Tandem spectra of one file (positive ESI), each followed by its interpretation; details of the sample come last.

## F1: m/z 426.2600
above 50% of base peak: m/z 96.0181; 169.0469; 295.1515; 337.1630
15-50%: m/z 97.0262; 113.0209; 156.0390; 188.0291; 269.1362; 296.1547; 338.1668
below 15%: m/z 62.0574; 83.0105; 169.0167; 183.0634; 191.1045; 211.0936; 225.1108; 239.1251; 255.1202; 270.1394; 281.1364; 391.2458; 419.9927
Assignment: Not annotated. Elutes at 5.9 min.

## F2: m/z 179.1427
above 50% of base peak: m/z 81.0700 [C6H9+]; 179.1429 [C12H19O+ (precursor)]
15-50%: m/z 67.0545 [C5H7+]; 79.0544 [C6H7+]; 91.0541 [C7H7+]; 93.0698 [C7H9+]; 95.0855 [C7H11+]; 97.0648 [C6H9O+]; 99.0804 [C6H11O+]; 105.0698 [C8H9+]; 119.0854 [C9H11+]; 133.1012 [C10H13+]; 161.1326 [C12H17+]
below 15%: m/z 55.0546 [C4H7+]; 57.0339; 58.0655; 69.0701 [C5H9+]; 81.0336 [C5H5O+]; 82.0733; 83.0493 [C5H7O+]; 83.0857 [C6H11+]; 94.0732; 95.0491 [C6H7O+]; 107.0855 [C8H11+]; 109.0645; 109.1012 [C8H13+]; 111.0804 [C7H11O+]; 113.0961 [C7H13O+]; 119.0491; 121.1010 [C9H13+]; 135.1166 [C10H15+]; 138.9579; 155.9750; 156.9693; 160.1198; 162.1361
Assignment: The ion is C12H19O+. (p = 1.00). Elutes at 5.9 min.

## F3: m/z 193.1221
above 50% of base peak: m/z 81.0336 [C5H5O+]; 95.0491 [C6H7O+]; 135.0439 [C8H7O2+]
15-50%: m/z 58.0655; 67.0546 [C5H7+]; 79.0544 [C6H7+]; 81.0699 [C6H9+]; 83.0856 [C6H11+]; 91.0542 [C7H7+]; 93.0700 [C7H9+]; 105.0698 [C8H9+]; 119.0856 [C9H11+]; 133.1011 [C10H13+]; 175.1120 [C12H15O+]; 193.1220 [C12H17O2+ (precursor)]
below 15%: m/z 55.0546 [C4H7+]; 69.0336; 83.0491; 95.0853 [C7H11+]; 107.0489 [C7H7O+]; 107.0853 [C8H11+]; 109.0647; 109.1011; 121.1011 [C9H13+]; 129.0700 [C10H9+]; 131.0856 [C10H11+]; 133.0645 [C9H9O+]; 147.0805 [C10H11O+]; 147.1168 [C11H15+]; 149.0961 [C10H13O+]; 157.1013 [C12H13+]; 175.1474
Assignment: The ion is C12H17O2+. (p = 0.98). Elutes at 5.7 min.

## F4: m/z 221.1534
above 50% of base peak: m/z 221.1536 [C14H21O2+ (precursor)]
15-50%: m/z 79.0545 [C6H7+]; 81.0699 [C6H9+]; 93.0700 [C7H9+]; 95.0492 [C6H7O+]; 105.0701 [C8H9+]; 107.0856 [C8H11+]; 119.0855 [C9H11+]; 121.1010 [C9H13+]; 161.1326 [C12H17+]; 185.1324 [C14H17+]; 203.1436 [C14H19O+]
below 15%: m/z 55.0546 [C4H7+]; 57.0703 [C4H9+]; 67.0545 [C5H7+]; 69.0702 [C5H9+]; 71.0493 [C4H7O+]; 83.0855 [C6H11+]; 85.0648 [C5H9O+]; 91.0543 [C7H7+]; 95.0857 [C7H11+]; 97.0647 [C6H9O+]; 109.0645 [C7H9O+]; 111.0442 [C6H7O2+]; 121.0650 [C8H9O+]; 133.1010 [C10H13+]; 135.1167 [C10H15+]; 143.0855 [C11H11+]; 145.1011 [C11H13+]; 147.0439; 147.1172 [C11H15+]; 159.1166 [C12H15+]; 161.0960 [C11H13O+]; 163.1118 [C11H15O+]; 175.1482 [C13H19+]; 179.1432 [C12H19O+]
Assignment: The ion is C14H21O2+. (p = 1.00). Elutes at 5.8 min.

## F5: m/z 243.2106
above 50% of base peak: m/z 243.2107 [C18H27+ (precursor)]
15-50%: m/z 81.0701 [C6H9+]; 131.0855 [C10H11+]; 159.1170 [C12H15+]; 173.1324 [C13H17+]; 187.1484 [C14H19+]
below 15%: m/z 55.0547 [C4H7+]; 57.0338; 57.0702 [C4H9+]; 67.0545 [C5H7+]; 69.0701 [C5H9+]; 71.0858 [C5H11+]; 79.0543 [C6H7+]; 83.0854 [C6H11+]; 85.0650; 91.0542 [C7H7+]; 93.0701 [C7H9+]; 95.0855 [C7H11+]; 105.0698 [C8H9+]; 107.0856 [C8H11+]; 109.1012 [C8H13+]; 117.0699 [C9H9+]; 119.0856 [C9H11+]; 121.1014 [C9H13+]; 123.1167 [C9H15+]; 133.1012 [C10H13+]; 135.1168 [C10H15+]; 145.1011 [C11H13+]; 147.1166 [C11H15+]; 149.1323 [C11H17+]; 151.1119; 161.1326 [C12H17+]; 175.1479 [C13H19+]; 201.1627; 233.9004; 238.8792
Assignment: The ion is C18H27+. (p = 1.00). Elutes at 5.7 min.

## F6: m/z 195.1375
above 50% of base peak: m/z 67.0545 [C5H7+]; 81.0700 [C6H9+]; 93.0698 [C7H9+]; 95.0855 [C7H11+]; 135.0439
15-50%: m/z 58.0656; 69.0701 [C5H9+]; 79.0544 [C6H7+]; 81.0336 [C5H5O+]; 83.0493 [C5H7O+]; 91.0542 [C7H7+]; 95.0493 [C6H7O+]; 97.0648 [C6H9O+]; 107.0856 [C8H11+]; 113.9637; 117.0699 [C9H9+]; 131.0856 [C10H11+]; 133.1012 [C10H13+]; 135.1168 [C10H15+]; 136.0475; 148.9767; 149.1324 [C11H17+]; 159.1170 [C12H15+]; 177.1276 [C12H17O+]; 195.1381 [C12H19O2+ (precursor)]
below 15%: m/z 55.0547 [C4H7+]; 72.9374; 83.0856 [C6H11+]; 105.0701 [C8H9+]; 107.0493 [C7H7O+]; 119.0854 [C9H11+]; 121.0650 [C8H9O+]; 121.1010 [C9H13+]; 130.9663; 131.9743; 135.0805 [C9H11O+]
Assignment: The ion is C12H19O2+. (p = 1.00). Elutes at 5.5 min.

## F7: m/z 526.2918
above 50% of base peak: m/z 385.2737 [C25H37O3+]
15-50%: m/z 67.0545 [C5H7+]; 79.0544 [C6H7+]; 81.0700 [C6H9+]; 91.0542 [C7H7+]; 93.0698 [C7H9+]; 95.0856 [C7H11+]; 105.0698 [C8H9+]; 119.0856 [C9H11+]
below 15%: m/z 55.0546 [C4H7+]; 57.0340 [C3H5O+]; 69.0701 [C5H9+]; 107.0854 [C8H11+]; 117.0698 [C9H9+]; 121.1012 [C9H13+]; 129.0702 [C10H9+]; 131.0854 [C10H11+]; 133.1010 [C10H13+]; 143.0863 [C11H11+]; 145.1012 [C11H13+]; 157.1018 [C12H13+]; 159.1174 [C12H15+]; 171.1161; 386.2769
Assignment: Level 3: LPE 22:6 | C27H44NO7P | [M+H]+. Elutes at 5.9 min.

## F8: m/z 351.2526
above 50% of base peak: m/z 71.0857 [C5H11+]; 93.0698 [C7H9+]; 179.1428 [C12H19O+]
15-50%: m/z 67.0545 [C5H7+]; 79.0543 [C6H7+]; 81.0699 [C6H9+]; 91.0541 [C7H7+]; 95.0854 [C7H11+]; 99.0803 [C6H11O+]; 105.0697 [C8H9+]; 107.0854 [C8H11+]; 119.0854 [C9H11+]; 121.1010 [C9H13+]; 133.1010 [C10H13+]; 135.1166 [C10H15+]; 151.1116 [C10H15O+]; 161.1323 [C12H17+]; 277.2155 [C18H29O2+]; 351.2527 [C21H35O4+ (precursor)]
below 15%: m/z 55.0546 [C4H7+]; 57.0339 [C3H5O+]; 69.0701 [C5H9+]; 83.0491 [C5H7O+]; 83.0855 [C6H11+]; 95.0491 [C6H7O+]; 97.0646 [C6H9O+]; 107.0490 [C7H7O+]; 109.1010 [C8H13+]; 131.0853 [C10H11+]; 137.0959 [C9H13O+]; 145.1010 [C11H13+]; 147.1166 [C11H15+]; 149.1323 [C11H17+]; 163.1115 [C11H15O+]; 180.1462; 259.2050 [C18H27O+]
Assignment: The ion is C21H35O4+. (p = 1.00). Elutes at 5.8 min.

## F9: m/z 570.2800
above 50% of base peak: m/z 385.2737 [C25H37O3+]
15-50%: m/z 67.0545 [C5H7+]; 79.0544 [C6H7+]; 91.0542 [C7H7+]; 93.0699 [C7H9+]; 105.0701 [C8H9+]
below 15%: m/z 61.9361; 69.0702 [C5H9+]; 81.0701 [C6H9+]; 88.0392 [C3H6NO2+]; 88.9703; 95.0859 [C7H11+]; 109.1013 [C8H13+]; 117.0698 [C9H9+]; 119.0857 [C9H11+]; 129.0704 [C10H9+]; 131.0864 [C10H11+]; 133.1013 [C10H13+]; 272.0484; 278.8049; 347.1335; 520.4762
Assignment: The ion is C28H45NO9P+. Likely class: Glycerophospholipids. (p = 1.00). Elutes at 5.8 min.

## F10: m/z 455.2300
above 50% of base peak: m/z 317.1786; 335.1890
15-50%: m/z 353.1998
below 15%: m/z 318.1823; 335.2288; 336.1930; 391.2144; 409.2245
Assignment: No confident match or formula. Elutes at 5.8 min.

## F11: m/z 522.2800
above 50% of base peak: m/z 337.2737 [C21H37O3+]
15-50%: m/z 67.0546 [C5H7+]; 69.0701 [C5H9+]; 81.0701 [C6H9+]; 95.0858 [C7H11+]
below 15%: m/z 57.0339 [C3H5O+]; 83.0858 [C6H11+]; 88.0394 [C3H6NO2+]; 93.0698 [C7H9+]; 97.1011 [C7H13+]; 107.0853 [C8H11+]; 109.0460; 109.1014 [C8H13+]; 135.1176 [C10H15+]; 167.9746; 198.0819; 338.2769; 371.1876; 396.9033; 473.4952
Assignment: The ion is C24H45NO9P+. Likely class: Glycerophospholipids. (p = 0.96). Elutes at 5.7 min.

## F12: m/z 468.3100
above 50% of base peak: m/z 104.1069 [C5H14NO+]; 184.0733 [C5H15NO4P+]
15-50%: m/z 86.0965 [C5H12N+]
below 15%: m/z 60.0811 [C3H10N+]; 124.9997 [C2H6O4P+]; 349.1703; 367.1785; 450.2965 [C22H45NO6P+]; 468.3088 [C22H47NO7P+ (precursor)]
Assignment: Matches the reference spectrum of LPC 14:0: C22H47NO7P, ion [M]+. Class: lysophosphatidylcholine. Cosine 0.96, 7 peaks. Elutes at 5.5 min.

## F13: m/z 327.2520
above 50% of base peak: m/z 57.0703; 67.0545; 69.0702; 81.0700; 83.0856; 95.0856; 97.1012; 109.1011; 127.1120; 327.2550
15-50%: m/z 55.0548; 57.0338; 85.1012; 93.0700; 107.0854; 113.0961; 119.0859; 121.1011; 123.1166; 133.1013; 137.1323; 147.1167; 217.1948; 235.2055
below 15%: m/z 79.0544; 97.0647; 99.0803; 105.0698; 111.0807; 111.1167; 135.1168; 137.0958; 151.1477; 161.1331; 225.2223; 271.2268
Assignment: No confident match or formula. Elutes at 5.8 min.

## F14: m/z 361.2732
above 50% of base peak: m/z 67.0545 [C5H7+]; 79.0543 [C6H7+]; 81.0700 [C6H9+]; 91.0542 [C7H7+]; 93.0699 [C7H9+]; 95.0854 [C7H11+]; 105.0698 [C8H9+]; 119.0854 [C9H11+]
15-50%: m/z 55.0547 [C4H7+]; 57.0339 [C3H5O+]; 69.0702 [C5H9+]; 97.0649 [C6H9O+]; 107.0854 [C8H11+]; 109.1009 [C8H13+]; 117.0698 [C9H9+]; 121.1011 [C9H13+]; 129.0547 [C6H9O3+]; 131.0856 [C10H11+]; 133.1014 [C10H13+]; 145.1011 [C11H13+]; 147.1166 [C11H15+]; 157.1017 [C12H13+]; 203.1796 [C15H23+]; 237.1097; 275.1612; 361.2693 [C23H37O3+ (precursor)]
below 15%: m/z 55.0182 [C3H3O+]; 83.0856 [C6H11+]; 123.0801 [C8H11O+]; 129.0699 [C10H9+]; 135.1167 [C10H15+]; 143.0857 [C11H11+]; 161.1321 [C12H17+]; 171.1170 [C13H15+]; 185.1323 [C14H17+]; 315.1562
Assignment: The ion is C23H37O3+. (p = 1.00). Elutes at 5.8 min.

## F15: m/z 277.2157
above 50% of base peak: m/z 93.0698 [C7H9+]; 277.2158 [C18H29O2+ (precursor)]
15-50%: m/z 67.0545 [C5H7+]; 79.0544 [C6H7+]; 81.0700 [C6H9+]; 95.0855 [C7H11+]; 107.0855 [C8H11+]; 121.1011 [C9H13+]; 135.1167 [C10H15+]; 149.1324 [C11H17+]
below 15%: m/z 55.0548 [C4H7+]; 69.0701 [C5H9+]; 71.0857 [C5H11+]; 83.0856 [C6H11+]; 91.0542 [C7H7+]; 99.0804 [C6H11O+]; 105.0698 [C8H9+]; 109.0646 [C7H9O+]; 109.1012 [C8H13+]; 119.0855 [C9H11+]; 123.1165 [C9H15+]; 131.0856 [C10H11+]; 133.1011 [C10H13+]; 145.1010 [C11H13+]; 147.1167 [C11H15+]; 151.1118 [C10H15O+]; 159.1171 [C12H15+]; 161.1322 [C12H17+]; 163.1117 [C11H15O+]; 163.1480 [C12H19+]; 171.1165; 175.1482 [C13H19+]; 185.1328; 221.1534 [C14H21O2+]; 241.1950 [C18H25+]; 259.2054 [C18H27O+]
Assignment: The ion is C18H29O2+. (p = 1.00). Elutes at 5.8 min.

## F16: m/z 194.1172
above 50% of base peak: m/z 135.0439 [C8H7O2+]; 194.1174 [C11H16NO2+ (precursor)]
15-50%: m/z 58.0656 [C3H8N+]
below 15%: m/z 67.0545 [C5H7+]; 79.0543 [C6H7+]; 81.0336 [C5H5O+]; 81.0701 [C6H9+]; 83.0492; 83.0854; 91.0542 [C7H7+]; 93.0698 [C7H9+]; 95.0491 [C6H7O+]; 95.0853 [C7H11+]; 97.0645; 105.0698 [C8H9+]; 107.0490 [C7H7O+]; 119.0850 [C9H11+]; 131.0849 [C10H11+]; 133.1011 [C10H13+]; 135.1166 [C10H15+]; 136.0472; 147.1166; 148.9770; 157.1007; 159.1166; 175.1113
Assignment: The ion is C11H16NO2+. (p = 1.00). Elutes at 5.5 min.
Candidates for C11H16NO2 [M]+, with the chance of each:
(4-carboxyphenyl)methyl-trimethylazanium, C[N+](C)(C)Cc1ccc(C(=O)O)cc1 30%
other 70%

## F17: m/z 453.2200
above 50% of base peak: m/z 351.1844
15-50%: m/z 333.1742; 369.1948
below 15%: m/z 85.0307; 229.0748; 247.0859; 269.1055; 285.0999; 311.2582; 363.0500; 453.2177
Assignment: Not annotated. Elutes at 5.9 min.

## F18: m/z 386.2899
above 50% of base peak: m/z 368.2796 [C21H38NO4+]
15-50%: m/z 67.0545 [C5H7+]; 71.0858 [C5H11+]; 79.0544 [C6H7+]; 81.0700 [C6H9+]; 91.0542 [C7H7+]; 93.0699 [C7H9+]; 95.0855 [C7H11+]; 99.0805 [C6H11O+]; 107.0854 [C8H11+]; 149.1325 [C11H17+]; 269.1740 [C15H25O4+]; 276.2316 [C18H30NO+]; 294.2425 [C18H32NO2+]; 386.2900 [C21H40NO5+ (precursor)]
below 15%: m/z 55.0547 [C4H7+]; 57.0340 [C3H5O+]; 69.0702 [C5H9+]; 83.0491 [C5H7O+]; 83.0855 [C6H11+]; 95.0492 [C6H7O+]; 105.0698 [C8H9+]; 109.1013 [C8H13+]; 119.0860 [C9H11+]; 121.1012 [C9H13+]; 131.0857 [C10H11+]; 133.1010 [C10H13+]; 135.1171 [C10H15+]; 147.1171 [C11H15+]; 151.1114 [C10H15O+]; 159.1170 [C12H15+]; 163.1121 [C11H15O+]; 268.1901 [C15H26NO3+]; 277.2141; 286.2000; 369.2811
Assignment: Ion C21H40NO5+, likely [M+H]+ of C21H39NO5; structure open. (p = 0.83). Elutes at 5.9 min.

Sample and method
Organism: Mus musculus
Mass spectrometer: Q Exactive
This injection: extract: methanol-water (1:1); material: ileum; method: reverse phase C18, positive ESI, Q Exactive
Study: ABX 3D Mouse Plates 1-16
